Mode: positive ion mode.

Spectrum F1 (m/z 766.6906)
[465.391 ... 5, 467.393 ... 46, 493.429 ... 100, 495.444 ... 43, 521.459 ... 38, 523.471 ... 29 = C33H63O4+, 549.469 ... 30, 551.486 ... 35, 577.503 ... 35, 579.530 ... 2, 749.624 ... 12]
Best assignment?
[M+NH4]+ of TG 44:1, C47H88O6 (rule-based lipid annotation). RT = 26.6 min

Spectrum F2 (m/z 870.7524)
[571.506 ... 8, 573.504 ... 68, 575.492 ... 7, 599.525 ... 49 = C36H71O6+, 835.732 ... 7, 853.725 ... 100 = C55H97O6+ (loss of NH3)]
Annotation?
Best ion formula, uncertain: C55H100NO6+. RT = 26.7 min

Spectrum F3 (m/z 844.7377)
[93.070 ... 10 = C7H9+, 95.085 ... 30 = C7H11+, 97.101 ... 9 = C7H13+, 107.085 ... 10 = C8H11+, 109.101 ... 23 = C8H13+, 121.101 ... 19 = C9H13+, 123.117 ... 15 = C9H15+, 133.101 ... 6 = C10H13+, 135.117 ... 19 = C10H15+, 137.133 ... 10 = C10H17+, 147.117 ... 6 = C11H15+, 149.132 ... 10 = C11H17+, 161.132 ... 7 = C12H17+, 163.148 ... 7 = C12H19+, 211.206 ... 9 = C14H27O+, 237.222 ... 11 = C16H29O+, 239.237 ... 5 = C16H31O+, 261.221 ... 16 = C18H29O+, 263.237 ... 15 = C18H31O+, 265.253 ... 6 = C18H33O+, 545.456 ... 26 = C35H61O4+, 547.472 ... 100 = C35H63O4+, 549.488 ... 66 = C35H65O4+, 571.472 ... 41 = C37H63O4+, 573.488 ... 53 = C37H65O4+, 575.503 ... 9 = C37H67O4+, 599.503 ... 60 = C39H67O4+, 601.520 ... 5 = C39H69O4+]
Best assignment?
triacylglycerol; TG 50:4; C53H94O6; [M+NH4]+. Sum composition; the individual chains are not resolved. RT = 26.7 min

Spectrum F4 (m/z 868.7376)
[91.054 ... 3, 93.070 ... 3, 95.085 ... 9 = C7H11+, 105.070 ... 3, 109.101 ... 7 = C8H13+, 117.070 ... 3, 119.086 ... 4, 121.101 ... 4, 123.117 ... 4, 131.086 ... 4 = C10H11+, 133.101 ... 4, 145.101 ... 3, 159.117 ... 3, 171.117 ... 3, 173.133 ... 3, 201.164 ... 3, 211.206 ... 6 = C14H27O+, 227.180 ... 3, 239.237 ... 6 = C16H31O+, 285.243 ... 5 = C17H33O3+, 293.226 ... 5 = C22H29+, 311.237 ... 5 = C22H31O+, 313.274 ... 6 = C19H37O3+, 317.208 ... 3, 523.472 ... 100 = C33H63O4+, 595.473 ... 28 = C39H63O4+, 601.520 ... 3, 623.504 ... 27 = C41H67O4+]
Best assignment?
triacylglycerol; TG 52:6; C55H94O6; [M+NH4]+. RT = 26.8 min

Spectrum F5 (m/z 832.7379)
[93.070 ... 5 = C7H9+, 95.085 ... 26 = C7H11+, 97.101 ... 9 = C7H13+, 107.085 ... 5 = C8H11+, 109.101 ... 19 = C8H13+, 111.117 ... 6 = C8H15+, 121.101 ... 14 = C9H13+, 123.117 ... 14 = C9H15+, 135.117 ... 14 = C10H15+, 137.132 ... 8 = C10H17+, 149.132 ... 8 = C11H17+, 219.211 ... 4 = C16H27+, 225.221 ... 6 = C15H29O+, 237.221 ... 9 = C16H29O+, 245.226 ... 4 = C18H29+, 251.237 ... 5 = C17H31O+, 263.237 ... 13 = C18H31O+, 533.456 ... 17 = C34H61O4+, 535.472 ... 100 = C34H63O4+, 537.488 ... 13 = C34H65O4+, 547.472 ... 29 = C35H63O4+, 559.472 ... 23 = C36H63O4+, 561.488 ... 57 = C36H65O4+, 573.488 ... 56 = C37H65O4+, 575.504 ... 11 = C37H67O4+, 587.504 ... 25 = C38H67O4+, 589.520 ... 5 = C38H69O4+, 601.519 ... 9 = C39H69O4+]
What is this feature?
triacylglycerol; TG 49:3; C52H94O6; [M+NH4]+. RT = 26.9 min

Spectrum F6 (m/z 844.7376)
[93.070 ... 15 = C7H9+, 95.085 ... 38 = C7H11+, 97.101 ... 11 = C7H13+, 107.085 ... 16 = C8H11+, 109.101 ... 26 = C8H13+, 121.101 ... 31 = C9H13+, 123.117 ... 20 = C9H15+, 133.101 ... 10 = C10H13+, 135.117 ... 28 = C10H15+, 149.133 ... 14 = C11H17+, 161.133 ... 10 = C12H17+, 163.148 ... 15 = C12H19+, 237.221 ... 14 = C16H29O+, 239.237 ... 12 = C16H31O+, 243.211 ... 14 = C18H27+, 261.221 ... 16 = C18H29O+, 285.242 ... 13 = C17H33O3+, 311.258 ... 17 = C19H35O3+, 313.274 ... 28 = C19H37O3+, 521.458 ... 12 = C33H61O4+, 523.473 ... 19 = C33H63O4+, 545.457 ... 25 = C35H61O4+, 547.472 ... 51 = C35H63O4+, 549.488 ... 100 = C35H65O4+, 571.472 ... 73 = C37H63O4+, 573.488 ... 56 = C37H65O4+, 575.504 ... 28 = C37H67O4+, 599.504 ... 29 = C39H67O4+]
What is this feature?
Lipid: TG 50:4 (C53H94O6, [M+NH4]+). RT = 26.9 min

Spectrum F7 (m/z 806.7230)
[95.085 ... 38 = C7H11+, 97.101 ... 13 = C7H13+, 109.101 ... 30 = C8H13+, 111.117 ... 8 = C8H15+, 121.101 ... 17 = C9H13+, 123.117 ... 17 = C9H15+, 135.117 ... 15 = C10H15+, 137.133 ... 11 = C10H17+, 149.132 ... 8 = C11H17+, 211.206 ... 11 = C14H27O+, 225.221 ... 9 = C15H29O+, 239.237 ... 8 = C16H31O+, 263.237 ... 13 = C18H31O+, 285.243 ... 9 = C17H33O3+, 313.274 ... 9 = C19H37O3+, 507.441 ... 31 = C32H59O4+, 509.457 ... 100 = C32H61O4+, 519.440 ... 10 = C33H59O4+, 521.457 ... 27 = C33H61O4+, 533.457 ... 58 = C34H61O4+, 535.472 ... 41 = C34H63O4+, 547.472 ... 75 = C35H63O4+, 549.488 ... 40 = C35H65O4+, 561.488 ... 76 = C36H65O4+, 563.504 ... 19 = C36H67O4+, 575.504 ... 22 = C37H67O4+, 577.519 ... 8 = C37H69O4+, 589.520 ... 11 = C38H69O4+]
What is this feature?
Lipid: TG 47:2 (C50H92O6, [M+NH4]+). RT = 26.9 min

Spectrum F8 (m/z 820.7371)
[95.085 ... 16 = C7H11+, 97.101 ... 8 = C7H13+, 107.086 ... 3, 109.101 ... 13 = C8H13+, 111.117 ... 5 = C8H15+, 121.101 ... 9 = C9H13+, 123.117 ... 7 = C9H15+, 135.117 ... 12 = C10H15+, 137.133 ... 5 = C10H17+, 149.132 ... 7 = C11H17+, 163.148 ... 3, 211.206 ... 6 = C14H27O+, 219.212 ... 4, 237.221 ... 19 = C16H29O+, 247.245 ... 4, 265.253 ... 8 = C18H33O+, 285.244 ... 3, 311.258 ... 4, 339.290 ... 4, 488.708 ... 3, 521.457 ... 69 = C33H61O4+, 523.473 ... 10 = C33H63O4+, 538.284 ... 3, 547.472 ... 42 = C35H63O4+, 549.487 ... 100 = C35H65O4+, 575.504 ... 49 = C37H67O4+, 577.521 ... 7, 603.536 ... 11 = C39H71O4+]
Best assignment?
Lipid: TG 48:2 (C51H94O6, [M+NH4]+). Only the total of carbons and double bonds is known. RT = 27.0 min

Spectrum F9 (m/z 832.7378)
[93.070 ... 12 = C7H9+, 95.085 ... 46 = C7H11+, 97.101 ... 14 = C7H13+, 107.086 ... 14 = C8H11+, 109.101 ... 37 = C8H13+, 121.101 ... 32 = C9H13+, 123.117 ... 27 = C9H15+, 135.117 ... 25 = C10H15+, 137.133 ... 16 = C10H17+, 149.133 ... 13 = C11H17+, 205.195 ... 11 = C15H25+, 225.221 ... 10 = C15H29O+, 239.237 ... 15 = C16H31O+, 261.221 ... 14 = C18H29O+, 263.237 ... 15 = C18H31O+, 311.258 ... 10 = C19H35O3+, 313.274 ... 26 = C19H37O3+, 337.274 ... 18 = C21H37O3+, 533.457 ... 27 = C34H61O4+, 535.473 ... 75 = C34H63O4+, 537.488 ... 83 = C34H65O4+, 547.473 ... 19 = C35H63O4+, 559.472 ... 86 = C36H63O4+, 561.489 ... 39 = C36H65O4+, 573.488 ... 72 = C37H65O4+, 575.504 ... 100 = C37H67O4+, 587.505 ... 18 = C38H67O4+, 603.536 ... 13 = C39H71O4+]
Annotation?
Level 3: TG 49:3 | C52H94O6 | [M+NH4]+. RT = 27.0 min

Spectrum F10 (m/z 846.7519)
[93.070 ... 4 = C7H9+, 95.085 ... 17 = C7H11+, 97.101 ... 8 = C7H13+, 107.085 ... 4, 109.101 ... 11 = C8H13+, 111.117 ... 5 = C8H15+, 121.101 ... 14 = C9H13+, 123.117 ... 8 = C9H15+, 135.117 ... 14 = C10H15+, 137.132 ... 5 = C10H17+, 149.132 ... 8 = C11H17+, 151.148 ... 2, 153.127 ... 2, 163.148 ... 3, 219.211 ... 7 = C16H27+, 237.221 ... 18 = C16H29O+, 247.242 ... 3, 265.253 ... 12 = C18H33O+, 311.258 ... 4 = C19H35O3+, 339.290 ... 2, 547.472 ... 71 = C35H63O4+, 549.488 ... 13 = C35H65O4+, 573.488 ... 5 = C37H65O4+, 575.504 ... 100 = C37H67O4+, 601.519 ... 7 = C39H69O4+, 603.534 ... 6 = C39H71O4+]
Which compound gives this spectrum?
Level 3: TG 50:3 | C53H96O6 | [M+NH4]+. Sum composition; the individual chains are not resolved. RT = 27.1 min

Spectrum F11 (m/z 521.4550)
[93.070 ... 8 = C7H9+, 95.085 ... 61 = C7H11+, 97.101 ... 25 = C7H13+, 107.085 ... 9 = C8H11+, 109.101 ... 50 = C8H13+, 111.080 ... 3 = C7H11O+, 111.117 ... 12 = C8H15+, 121.101 ... 30 = C9H13+, 123.117 ... 24 = C9H15+, 125.096 ... 2 = C8H13O+, 135.117 ... 29 = C10H15+, 137.133 ... 9 = C10H17+, 139.112 ... 3 = C9H15O+, 149.133 ... 11 = C11H17+, 151.148 ... 4 = C11H19+, 153.128 ... 3 = C10H17O+, 163.149 ... 5 = C12H19+, 165.164 ... 3 = C12H21+, 183.174 ... 9 = C12H23O+, 191.179 ... 6 = C14H23+, 209.190 ... 9 = C14H25O+, 211.206 ... 8 = C14H27O+, 219.211 ... 5 = C16H27+, 237.221 ... 10 = C16H29O+, 239.237 ... 6 = C16H31O+, 247.243 ... 3, 265.253 ... 6 = C18H33O+, 521.457 ... 100 = C33H61O4+ precursor]
Identity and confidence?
The ion is C33H61O4+. Likely class: Glycerolipids. (p = 1.00). RT = 27.1 min

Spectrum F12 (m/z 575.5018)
[91.054 ... 4 = C7H7+, 93.070 ... 11 = C7H9+, 95.085 ... 67 = C7H11+, 97.101 ... 16 = C7H13+, 105.070 ... 4 = C8H9+, 107.085 ... 12 = C8H11+, 109.101 ... 44 = C8H13+, 111.080 ... 3 = C7H11O+, 111.117 ... 7 = C8H15+, 119.086 ... 5 = C9H11+, 121.101 ... 23 = C9H13+, 123.117 ... 29 = C9H15+, 133.101 ... 9 = C10H13+, 135.117 ... 21 = C10H15+, 137.133 ... 15 = C10H17+, 147.117 ... 7 = C11H15+, 149.133 ... 12 = C11H17+, 151.148 ... 7 = C11H19+, 161.133 ... 8 = C12H17+, 163.148 ... 9 = C12H19+, 175.148 ... 6 = C13H19+, 219.210 ... 3 = C16H27+, 237.221 ... 5 = C16H29O+, 239.237 ... 10 = C16H31O+, 245.227 ... 7 = C18H29+, 263.237 ... 24 = C18H31O+, 265.252 ... 3 = C18H33O+, 575.504 ... 100 = C37H67O4+ precursor]
Identity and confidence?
The ion is C37H67O4+. Likely class: Glycerolipids. (p = 0.99). RT = 27.2 min

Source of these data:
Sample origin: Homo sapiens
Acquired on: LTQ Velos ETD
Sample metadata: method: LC-MS/MS lipidomics positive mode; material: blood plasma; clinical group: undiagnosed disease network participant (proband or relative)
Dataset: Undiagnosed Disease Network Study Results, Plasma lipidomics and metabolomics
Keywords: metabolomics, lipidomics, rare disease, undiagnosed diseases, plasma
